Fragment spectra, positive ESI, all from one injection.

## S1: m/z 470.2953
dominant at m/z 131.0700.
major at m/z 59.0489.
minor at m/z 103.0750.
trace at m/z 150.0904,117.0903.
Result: Likely formula C21H40O10 ([M+NH4]+, ion C21H44NO10+). Confidence 0.81. Elutes at 702 s.
Peaks: 150.0904 C9H12NO+ | 131.0700 C6H11O3+ | 117.0903 C6H13O2+ | 103.0750 C5H11O2+ | 59.0489 C3H7O+

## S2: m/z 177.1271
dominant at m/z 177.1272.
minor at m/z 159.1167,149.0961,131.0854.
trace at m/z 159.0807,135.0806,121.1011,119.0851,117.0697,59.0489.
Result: Ion formula C12H17O+; adduct and structure open. Confidence 1.00. Elutes at 672 s.
Peaks: 177.1272 C12H17O+ precursor | 159.1167 C12H15+ | 149.0961 C10H13O+ | 135.0806 C9H11O+ | 131.0854 C10H11+ | 121.1011 C9H13+ | 119.0851 C9H11+ | 117.0697 C9H9+ | 59.0489 C3H7O+

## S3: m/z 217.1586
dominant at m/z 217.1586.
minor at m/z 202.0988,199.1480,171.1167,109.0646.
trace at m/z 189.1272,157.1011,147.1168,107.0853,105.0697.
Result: Ion formula C15H21O+; adduct and structure open. Confidence 1.00. Elutes at 1063 s.
Peaks: 217.1586 C15H21O+ precursor | 199.1480 C15H19+ | 189.1272 C13H17O+ | 171.1167 C13H15+ | 157.1011 C12H13+ | 147.1168 C11H15+ | 109.0646 C7H9O+ | 107.0853 C8H11+ | 105.0697 C8H9+

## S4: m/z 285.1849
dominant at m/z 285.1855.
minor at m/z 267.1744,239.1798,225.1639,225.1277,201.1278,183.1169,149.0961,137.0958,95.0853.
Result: Ion formula C19H25O2+; adduct and structure open. Confidence 0.97. Elutes at 1072 s.
Peaks: 285.1855 C19H25O2+ precursor | 267.1744 C19H23O+ | 239.1798 C18H23+ | 225.1639 C17H21+ | 225.1277 C16H17O+ | 201.1278 C14H17O+ | 183.1169 C14H15+ | 149.0961 C10H13O+ | 137.0958 C9H13O+ | 95.0853 C7H11+

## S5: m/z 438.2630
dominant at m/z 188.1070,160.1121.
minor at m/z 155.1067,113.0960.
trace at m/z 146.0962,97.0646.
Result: Ion formula probably C27H36NO4+. Confidence 0.66. Elutes at 1149 s.
Peaks: 188.1070 C12H14NO+ | 160.1121 C11H14N+ | 155.1067 C9H15O2+ | 113.0960 C7H13O+ | 97.0646 C6H9O+

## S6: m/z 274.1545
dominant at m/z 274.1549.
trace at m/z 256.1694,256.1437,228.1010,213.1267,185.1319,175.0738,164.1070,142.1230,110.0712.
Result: C15H20N3O2+ fits the precursor and fragments; [M+H]+ of C15H19N3O2. Structure not assigned. Elutes at 642 s.
Peaks: 274.1549 C15H20N3O2+ precursor | 256.1437 C15H18N3O+ | 228.1010 C14H14NO2+ | 185.1319 C14H17+ | 175.0738 C9H9N3O+• | 164.1070 C10H14NO+ | 142.1230 C8H16NO+ | 110.0712 C5H8N3+

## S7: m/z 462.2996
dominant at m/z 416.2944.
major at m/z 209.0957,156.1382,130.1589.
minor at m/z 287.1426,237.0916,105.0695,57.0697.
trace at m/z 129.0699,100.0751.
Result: Ion formula probably C30H40NO3+. Confidence 0.81. Elutes at 1233 s.
Peaks: 416.2944 C29H38NO+ | 287.1426 C21H19O+ | 209.0957 C15H13O+ | 156.1382 C9H18NO+ | 130.1589 C8H20N+ | 129.0699 C10H9+ | 105.0695 C8H9+ | 100.0751 C5H10NO+ | 57.0697 C4H9+

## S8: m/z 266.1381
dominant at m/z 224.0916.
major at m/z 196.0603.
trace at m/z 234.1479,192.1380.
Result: Level 4: C14H20NO4+. Elutes at 961 s.
Peaks: 224.0916 C11H14NO4+ | 196.0603 C9H10NO4+ | 192.1380 C12H18NO+

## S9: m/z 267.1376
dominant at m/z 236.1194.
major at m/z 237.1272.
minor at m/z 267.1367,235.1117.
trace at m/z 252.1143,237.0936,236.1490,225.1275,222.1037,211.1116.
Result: Likely formula C18H18O2 ([M+H]+, ion C18H19O2+). Confidence 0.86. Elutes at 1134 s.
Peaks: 267.1367 C18H19O2+ precursor | 237.1272 C17H17O+ | 236.1194 C17H16O+• | 235.1117 C17H15O+ | 211.1116 C15H15O+

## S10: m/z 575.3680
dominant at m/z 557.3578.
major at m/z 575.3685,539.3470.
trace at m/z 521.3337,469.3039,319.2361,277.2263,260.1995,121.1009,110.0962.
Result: Ion formula probably C32H51N2O7+. Confidence 0.63. Elutes at 714 s.
Peaks: 575.3685 C32H51N2O7+ precursor | 557.3578 C32H49N2O6+ | 539.3470 C32H47N2O5+ | 469.3039 C28H41N2O4+ | 277.2263 C17H29N2O+ | 260.1995 C17H26NO+ | 121.1009 C9H13+ | 110.0962 C7H12N+

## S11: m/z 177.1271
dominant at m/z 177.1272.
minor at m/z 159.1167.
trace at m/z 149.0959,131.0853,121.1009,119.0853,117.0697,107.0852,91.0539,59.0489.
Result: Ion formula C12H17O+; adduct and structure open. Confidence 1.00. Elutes at 946 s.
Peaks: 177.1272 C12H17O+ precursor | 159.1167 C12H15+ | 149.0959 C10H13O+ | 131.0853 C10H11+ | 121.1009 C9H13+ | 119.0853 C9H11+ | 117.0697 C9H9+ | 107.0852 C8H11+ | 91.0539 C7H7+ | 59.0489 C3H7O+

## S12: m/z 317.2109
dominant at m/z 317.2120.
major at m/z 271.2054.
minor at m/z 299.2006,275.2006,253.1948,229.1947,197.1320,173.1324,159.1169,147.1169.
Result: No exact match. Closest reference: Quadrone, CC1(C)CC23C4COC(=O)C2CCC1C3CC4=O ([M+H]+ 249.1485), shifted by +68.0626 (+C5H8). So [M+H]+ of C20H28O3. Treat the relationship as a lead only. Elutes at 1046 s.
Peaks: 317.2120 C20H29O3+ precursor | 299.2006 C20H27O2+ | 271.2054 C19H27O+ | 253.1948 C19H25+ | 229.1947 C17H25+ | 197.1320 C15H17+ | 173.1324 C13H17+ | 159.1169 C12H15+ | 147.1169 C11H15+

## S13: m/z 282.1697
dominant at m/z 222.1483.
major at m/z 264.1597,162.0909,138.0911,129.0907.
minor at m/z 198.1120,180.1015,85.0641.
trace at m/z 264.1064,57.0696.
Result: Likely formula C15H23NO4 ([M+H]+, ion C15H24NO4+). Confidence 0.99. Elutes at 740 s.
Peaks: 264.1597 C15H22NO3+ | 222.1483 C13H20NO2+ | 198.1120 C10H16NO3+ | 180.1015 C10H14NO2+ | 162.0909 C10H12NO+ | 138.0911 C8H12NO+ | 129.0907 C7H13O2+ | 85.0641 C5H9O+ | 57.0696 C4H9+

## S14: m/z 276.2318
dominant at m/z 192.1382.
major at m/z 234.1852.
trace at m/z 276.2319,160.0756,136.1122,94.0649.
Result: Likely formula C18H29NO ([M+H]+, ion C18H30NO+). Confidence 0.99. Elutes at 1110 s.
Candidates for C18H29NO [M+H]+, with the chance of each: 0.43 N-[2,6-di(propan-2-yl)phenyl]hexanamide, CCCCCC(=O)Nc1c(C(C)C)cccc1C(C)C | 0.07 N-(4-propan-2-ylphenyl)nonanamide, CCCCCCCCC(=O)Nc1ccc(C(C)C)cc1 | 0.50 other
Peaks: 276.2319 C18H30NO+ precursor | 234.1852 C15H24NO+ | 192.1382 C12H18NO+ | 94.0649 C6H8N+

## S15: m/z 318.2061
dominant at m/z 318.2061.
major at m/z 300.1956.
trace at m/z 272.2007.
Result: Ion formula C19H28NO3+; adduct and structure open. Confidence 1.00. Elutes at 1161 s.
Peaks: 318.2061 C19H28NO3+ precursor | 300.1956 C19H26NO2+ | 272.2007 C18H26NO+

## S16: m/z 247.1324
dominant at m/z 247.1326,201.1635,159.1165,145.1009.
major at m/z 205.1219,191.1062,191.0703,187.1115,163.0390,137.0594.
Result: Ion formula C15H19O3+; adduct and structure open. Confidence 1.00. Elutes at 721 s.
Peaks: 247.1326 C15H19O3+ precursor | 205.1219 C13H17O2+ | 191.1062 C12H15O2+ | 191.0703 C11H11O3+ | 187.1115 C13H15O+ | 163.0390 C9H7O3+ | 159.1165 C12H15+ | 145.1009 C11H13+ | 137.0594 C8H9O2+

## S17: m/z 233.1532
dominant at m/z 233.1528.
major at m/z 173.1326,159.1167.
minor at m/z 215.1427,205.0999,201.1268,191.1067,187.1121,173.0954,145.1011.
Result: Ion formula C15H21O2+; adduct and structure open. Confidence 1.00. Elutes at 962 s.
Peaks: 233.1528 C15H21O2+ precursor | 215.1427 C15H19O+ | 201.1268 C14H17O+ | 191.1067 C12H15O2+ | 187.1121 C13H15O+ | 173.1326 C13H17+ | 173.0954 C12H13O+ | 159.1167 C12H15+ | 145.1011 C11H13+

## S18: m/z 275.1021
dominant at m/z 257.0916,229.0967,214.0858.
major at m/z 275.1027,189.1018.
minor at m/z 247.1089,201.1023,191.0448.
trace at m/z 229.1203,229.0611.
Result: Likely formula C14H14N2O4 ([M+H]+, ion C14H15N2O4+). Confidence 0.77. Elutes at 520 s.
Peaks: 275.1027 C14H15N2O4+ precursor | 257.0916 C14H13N2O3+ | 229.0967 C13H13N2O2+ | 229.0611 C12H9N2O3+ | 214.0858 C13H12NO2+ | 201.1023 C12H13N2O+ | 191.0448 C9H7N2O3+ | 189.1018 C11H13N2O+

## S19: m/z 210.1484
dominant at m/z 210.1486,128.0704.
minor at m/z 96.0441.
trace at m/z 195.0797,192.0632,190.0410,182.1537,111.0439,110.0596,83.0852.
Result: Ion formula C12H20NO2+; adduct and structure open. Confidence 1.00. Elutes at 734 s.
Peaks: 210.1486 C12H20NO2+ precursor | 182.1537 C11H20NO+ | 128.0704 C6H10NO2+ | 111.0439 C6H7O2+ | 110.0596 C6H8NO+ | 96.0441 C5H6NO+ | 83.0852 C6H11+

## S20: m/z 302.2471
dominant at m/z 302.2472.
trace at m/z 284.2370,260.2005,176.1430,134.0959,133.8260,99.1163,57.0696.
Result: Ion formula C20H32NO+; adduct and structure open. Confidence 0.99. Elutes at 1316 s.
Peaks: 302.2472 C20H32NO+ precursor | 284.2370 C20H30N+ | 260.2005 C17H26NO+ | 176.1430 C12H18N+ | 134.0959 C9H12N+ | 99.1163 C7H15+ | 57.0696 C4H9+

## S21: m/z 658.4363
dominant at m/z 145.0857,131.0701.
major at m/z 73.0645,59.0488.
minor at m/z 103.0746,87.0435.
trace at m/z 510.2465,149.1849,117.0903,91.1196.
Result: Likely formula C31H60O13 ([M+NH4]+, ion C31H64NO13+). Confidence 0.93. Elutes at 1060 s.
Peaks: 145.0857 C7H13O3+ | 131.0701 C6H11O3+ | 117.0903 C6H13O2+ | 103.0746 C5H11O2+ | 87.0435 C4H7O2+ | 73.0645 C4H9O+ | 59.0488 C3H7O+

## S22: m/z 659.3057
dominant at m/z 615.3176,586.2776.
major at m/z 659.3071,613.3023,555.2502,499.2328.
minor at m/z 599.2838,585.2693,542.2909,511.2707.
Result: Likely formula C36H42N4O8 ([M+H]+, ion C36H43N4O8+). Likely class: Tetrapyrroles and derivatives. Confidence 0.91. Elutes at 798 s.
Peaks: 659.3071 C36H43N4O8+ precursor | 615.3176 C35H43N4O6+ | 613.3023 C35H41N4O6+ | 599.2838 C34H39N4O6+ | 586.2776 C35H40NO7+ | 585.2693 C33H37N4O6+

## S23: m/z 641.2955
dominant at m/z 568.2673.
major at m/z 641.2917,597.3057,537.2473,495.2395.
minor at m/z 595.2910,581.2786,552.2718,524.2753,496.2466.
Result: Likely formula C36H40N4O7 ([M+H]+, ion C36H41N4O7+). Likely class: Tetrapyrroles and derivatives. Confidence 0.93. Elutes at 1138 s.
Candidates for C36H40N4O7 [M+H]+, with the chance of each: 0.04 CCC1c2cc3[nH]c4c(c3C)C(=O)C(O)(C(=O)OC)c4c3nc(cc4[nH]c(cc(n2)C1C)c(C(C)=O)c4C)C(C)C3CCC(=O)OC | 0.03 CCC1=C(C)C2=CC3=NC(=C(C)C3=CO)C=C3NC(=C(CC(=O)OC)C4=NC(=CC1=N2)C(C)=C4C(=O)OC)C(CCC(=O)OC)C3C | 0.03 CCC1=C(C)C2=NC1=CC1=NC(=C(CC(=O)OC)C3=NC(=CC4=NC(=C2)C(C(C)O)=C4C)C(C)C3CCC(=O)OC)C(C(=O)O)=C1C (in silico) | 0.90 other
Peaks: 641.2917 C36H41N4O7+ precursor | 597.3057 C35H41N4O5+ | 595.2910 C35H39N4O5+ | 568.2673 C35H38NO6+ | 537.2473 C32H33N4O4+ | 496.2466 C32H34NO4+

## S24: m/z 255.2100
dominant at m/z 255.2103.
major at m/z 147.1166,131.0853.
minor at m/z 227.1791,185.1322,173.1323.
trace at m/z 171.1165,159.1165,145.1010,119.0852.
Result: Ion formula C19H27+; adduct and structure open. Confidence 1.00. Elutes at 1018 s.
Candidates for C19H28O [M+H-H2O]+, with the chance of each: 0.10 18-Norabieta-8,11,13-trien-4-ol, CC(C)c1ccc2c(c1)CCC1C(C)(O)CCCC21C | 0.90 other
Peaks: 255.2103 C19H27+ precursor | 227.1791 C17H23+ | 185.1322 C14H17+ | 173.1323 C13H17+ | 171.1165 C13H15+ | 159.1165 C12H15+ | 147.1166 C11H15+ | 145.1010 C11H13+ | 131.0853 C10H11+ | 119.0852 C9H11+

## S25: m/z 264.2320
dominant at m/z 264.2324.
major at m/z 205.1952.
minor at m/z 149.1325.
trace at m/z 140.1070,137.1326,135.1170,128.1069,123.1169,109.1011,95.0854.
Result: Likely formula C17H29NO ([M+H]+, ion C17H30NO+). Likely class: Prenol lipids. Confidence 0.91. Elutes at 1083 s.
Candidates for C17H29NO [M+H]+, with the chance of each: 0.41 N-[(2E,6E)-3,7,11-trimethyldodeca-2,6,10-trienyl]acetamide, CC(=O)NCC=C(C)CCC=C(C)CCC=C(C)C | 0.59 other
Peaks: 264.2324 C17H30NO+ precursor | 205.1952 C15H25+ | 149.1325 C11H17+ | 140.1070 C8H14NO+ | 137.1326 C10H17+ | 135.1170 C10H15+ | 128.1069 C7H14NO+ | 123.1169 C9H15+ | 109.1011 C8H13+ | 95.0854 C7H11+

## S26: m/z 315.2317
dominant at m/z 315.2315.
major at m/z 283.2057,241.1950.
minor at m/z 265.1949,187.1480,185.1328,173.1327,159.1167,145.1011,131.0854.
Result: Ion formula C21H31O2+; adduct and structure open. Confidence 1.00. Elutes at 1151 s.
Peaks: 315.2315 C21H31O2+ precursor | 283.2057 C20H27O+ | 265.1949 C20H25+ | 241.1950 C18H25+ | 187.1480 C14H19+ | 185.1328 C14H17+ | 173.1327 C13H17+ | 159.1167 C12H15+ | 145.1011 C11H13+ | 131.0854 C10H11+

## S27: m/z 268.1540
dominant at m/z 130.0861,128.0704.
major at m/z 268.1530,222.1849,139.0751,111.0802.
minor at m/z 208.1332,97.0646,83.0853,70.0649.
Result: Ion formula C14H22NO4+; adduct and structure open. Likely class: Carboxylic acids and derivatives. Confidence 1.00. Elutes at 870 s.
Peaks: 268.1530 C14H22NO4+ precursor | 208.1332 C12H18NO2+ | 139.0751 C8H11O2+ | 130.0861 C6H12NO2+ | 128.0704 C6H10NO2+ | 111.0802 C7H11O+ | 97.0646 C6H9O+ | 83.0853 C6H11+ | 70.0649 C4H8N+

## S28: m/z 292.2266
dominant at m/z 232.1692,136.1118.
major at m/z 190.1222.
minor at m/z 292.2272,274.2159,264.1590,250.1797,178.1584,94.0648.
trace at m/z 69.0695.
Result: Likely formula C18H29NO2 ([M+H]+, ion C18H30NO2+). Confidence 0.99. Elutes at 798 s.
Candidates for C18H29NO2 [M+H]+, with the chance of each: 0.15 CC(C)c1cccc(C(C)C)c1NC(=O)CCCCCO (in silico) | 0.85 other
Peaks: 292.2272 C18H30NO2+ precursor | 274.2159 C18H28NO+ | 250.1797 C15H24NO2+ | 232.1692 C15H22NO+ | 190.1222 C12H16NO+ | 178.1584 C12H20N+ | 136.1118 C9H14N+ | 94.0648 C6H8N+ | 69.0695 C5H9+

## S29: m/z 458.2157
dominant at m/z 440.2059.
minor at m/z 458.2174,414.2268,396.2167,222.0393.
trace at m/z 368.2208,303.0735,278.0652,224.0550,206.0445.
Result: Likely formula C25H31NO7 ([M+H]+, ion C25H32NO7+). Confidence 0.77. Elutes at 712 s.
Candidates for C25H31NO7 [M+H]+, with the chance of each: 0.34 Thallusin, CC1(C)CCCC2(C)C1CCC1(C)OC(C(=O)O)=C(c3ccc(C(=O)O)nc3C(=O)O)CC12 | 0.66 other
Peaks: 458.2174 C25H32NO7+ precursor | 440.2059 C25H30NO6+ | 414.2268 C24H32NO5+ | 396.2167 C24H30NO4+ | 368.2208 C23H30NO3+ | 278.0652 C13H12NO6+ | 224.0550 C10H10NO5+ | 222.0393 C10H8NO5+ | 206.0445 C10H8NO4+

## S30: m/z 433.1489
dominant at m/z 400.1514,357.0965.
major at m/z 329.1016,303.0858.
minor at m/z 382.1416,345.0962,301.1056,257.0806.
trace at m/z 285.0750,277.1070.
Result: Likely formula C22H24O9 ([M+H]+, ion C22H25O9+). Confidence 0.84. Elutes at 1237 s.
Peaks: 357.0965 C19H17O7+ | 345.0962 C18H17O7+ | 329.1016 C18H17O6+ | 303.0858 C16H15O6+ | 301.1056 C17H17O5+ | 285.0750 C16H13O5+ | 277.1070 C15H17O5+ | 257.0806 C15H13O4+

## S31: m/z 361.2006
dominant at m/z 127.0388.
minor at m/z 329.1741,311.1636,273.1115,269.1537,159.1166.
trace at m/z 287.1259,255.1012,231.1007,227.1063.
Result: Ion formula C21H29O5+; adduct and structure open. Confidence 0.98. Elutes at 887 s.
Peaks: 329.1741 C20H25O4+ | 311.1636 C20H23O3+ | 273.1115 C16H17O4+ | 269.1537 C18H21O2+ | 231.1007 C14H15O3+ | 227.1063 C15H15O2+ | 159.1166 C12H15+ | 127.0388 C6H7O3+

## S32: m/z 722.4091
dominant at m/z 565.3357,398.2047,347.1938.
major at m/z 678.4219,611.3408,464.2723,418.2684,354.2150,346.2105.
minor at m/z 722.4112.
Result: Likely formula C37H57N5O8 ([M+Na]+, ion C37H57N5NaO8+). Confidence 0.93. Elutes at 980 s.
Peaks: 722.4112 C37H57N5NaO8+ precursor | 464.2723 C22H39N3NaO6+ | 418.2684 C23H36N3O4+ | 398.2047 C20H29N3NaO4+ | 354.2150 C19H29N3NaO2+ | 347.1938 C17H28N2NaO4+

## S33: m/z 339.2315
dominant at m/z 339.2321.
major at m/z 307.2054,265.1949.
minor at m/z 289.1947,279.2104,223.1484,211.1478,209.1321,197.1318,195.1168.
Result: Ion formula C23H31O2+; adduct and structure open. Confidence 0.99. Elutes at 1081 s.
Peaks: 339.2321 C23H31O2+ precursor | 307.2054 C22H27O+ | 289.1947 C22H25+ | 279.2104 C21H27+ | 265.1949 C20H25+ | 223.1484 C17H19+ | 211.1478 C16H19+ | 209.1321 C16H17+ | 197.1318 C15H17+ | 195.1168 C15H15+

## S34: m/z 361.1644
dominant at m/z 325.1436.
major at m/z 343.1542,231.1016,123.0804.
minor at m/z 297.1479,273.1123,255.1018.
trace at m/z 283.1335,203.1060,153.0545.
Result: Likely formula C20H24O6 ([M+H]+, ion C20H25O6+). Confidence 0.96. Elutes at 1043 s.
Peaks: 343.1542 C20H23O5+ | 325.1436 C20H21O4+ | 297.1479 C19H21O3+ | 273.1123 C16H17O4+ | 255.1018 C16H15O3+ | 231.1016 C14H15O3+ | 203.1060 C13H15O2+ | 153.0545 C8H9O3+ | 123.0804 C8H11O+

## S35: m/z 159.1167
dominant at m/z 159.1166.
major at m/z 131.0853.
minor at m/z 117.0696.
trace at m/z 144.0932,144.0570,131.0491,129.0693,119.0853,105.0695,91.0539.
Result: Ion formula C12H15+; adduct and structure open. Confidence 1.00. Elutes at 947 s.
Peaks: 159.1166 C12H15+ precursor | 131.0853 C10H11+ | 119.0853 C9H11+ | 117.0696 C9H9+ | 105.0695 C8H9+ | 91.0539 C7H7+

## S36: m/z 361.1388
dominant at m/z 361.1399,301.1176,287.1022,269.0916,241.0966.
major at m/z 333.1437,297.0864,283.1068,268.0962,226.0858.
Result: Likely formula C18H20N2O6 ([M+H]+, ion C18H21N2O6+). Confidence 0.96. Elutes at 474 s.
Peaks: 361.1399 C18H21N2O6+ precursor | 333.1437 C17H21N2O5+ | 301.1176 C16H17N2O4+ | 297.0864 C16H13N2O4+ | 287.1022 C15H15N2O4+ | 283.1068 C16H15N2O3+ | 269.0916 C15H13N2O3+ | 268.0962 C16H14NO3+ | 241.0966 C14H13N2O2+ | 226.0858 C14H12NO2+

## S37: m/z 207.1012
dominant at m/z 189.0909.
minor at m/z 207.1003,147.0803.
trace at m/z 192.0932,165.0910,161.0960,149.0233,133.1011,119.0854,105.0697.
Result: Ion formula C12H15O3+; adduct and structure open. Confidence 0.99. Elutes at 918 s.
Peaks: 207.1003 C12H15O3+ precursor | 189.0909 C12H13O2+ | 161.0960 C11H13O+ | 149.0233 C8H5O3+ | 147.0803 C10H11O+ | 133.1011 C10H13+ | 119.0854 C9H11+

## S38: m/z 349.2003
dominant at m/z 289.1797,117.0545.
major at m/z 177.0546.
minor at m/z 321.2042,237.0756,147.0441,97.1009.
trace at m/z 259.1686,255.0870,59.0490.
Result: Ion formula C20H29O5+; adduct and structure open. Confidence 0.99. Elutes at 1025 s.
Peaks: 289.1797 C18H25O3+ | 259.1686 C17H23O2+ | 237.0756 C12H13O5+ | 177.0546 C10H9O3+ | 147.0441 C9H7O2+ | 117.0545 C5H9O3+ | 97.1009 C7H13+ | 59.0490 C3H7O+

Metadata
Source given for the study: environmental samples
Mass spectrometer: Q Exactive
Preparation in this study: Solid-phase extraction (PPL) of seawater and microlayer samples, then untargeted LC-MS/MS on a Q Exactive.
Setting: seaspray mesocosm
Extract: solid-phase extraction (PPL)
Material: dissolved organic matter
Title: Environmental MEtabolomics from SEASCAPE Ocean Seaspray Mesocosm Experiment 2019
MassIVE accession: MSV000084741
